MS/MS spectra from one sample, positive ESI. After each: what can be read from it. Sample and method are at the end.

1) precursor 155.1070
83.0863/118 C6H11+ (loss of C3H4O2),86.0352/110,93.0713/228 C7H9+ (loss of C2H6O2),95.0862/768 C7H11+ (loss of C2H4O2),109.1021/478 C8H13+ (loss of CH2O2),110.1049/142,113.0587/145 C6H9O2+ (loss of C3H6),119.0864/179 C9H11+ (loss of 2 H2O),137.0957/341 C9H13O+ (loss of H2O),155.1077/1000 precursor
Annotation: The ion is C9H15O2+. RT 3.6 min.

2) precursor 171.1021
83.0840/220,91.0525/91,97.1018/763 C7H13+ (loss of C2H2O3),98.1055/90,107.0857/332 C8H11+ (loss of CH2O2 + H2O),125.0963/1000 C8H13O+ (loss of CH2O2),126.0992/125,143.1067/167 C8H15O2+ (loss of CO),153.0903/172 C9H13O2+ (loss of H2O),171.1021/200 precursor
Annotation: The ion is C9H15O3+. RT 3.1 min.

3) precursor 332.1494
105.0325/202 C7H5O+,149.0599/1000 C9H9O2+,150.0636/103,171.0609/62,209.1122/67,249.1298/72,261.1041/72,290.1237/63,302.0801/68,315.1232/64 C18H19O5+ (loss of NH3)
Annotation: The ion is C18H22NO5+. RT 1.5 min.

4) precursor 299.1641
107.0494/1000 C7H7O+,108.0519/142,135.1165/160 C10H15+,147.0818/165 C10H11O+,163.1145/170,187.1119/293 C13H15O+,205.1219/148 C13H17O2+ (loss of C6H6O),227.1266/264,281.1541/158 C19H21O2+ (loss of H2O),283.1546/413
Annotation: The ion is C19H23O3+. RT 3.5 min.

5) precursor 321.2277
97.0999/136 C7H13+,107.0848/131 C8H11+,125.0965/345 C8H13O+,126.0976/45,143.1067/1000 C8H15O2+,144.1109/118,161.1176/505 C8H17O3+,162.1218/70,165.0685/47,283.1058/44
Annotation: The ion is C16H33O6+. RT 2.8 min.

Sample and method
Sample origin: Homo sapiens
Mass spectrometer: maXis (Bruker Daltonics maXis series)
Preparation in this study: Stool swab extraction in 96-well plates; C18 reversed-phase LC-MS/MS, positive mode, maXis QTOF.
Run details: material: human stool
Data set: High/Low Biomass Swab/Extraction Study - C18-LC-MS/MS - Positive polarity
Tags: HighBiomass, LowBiomass
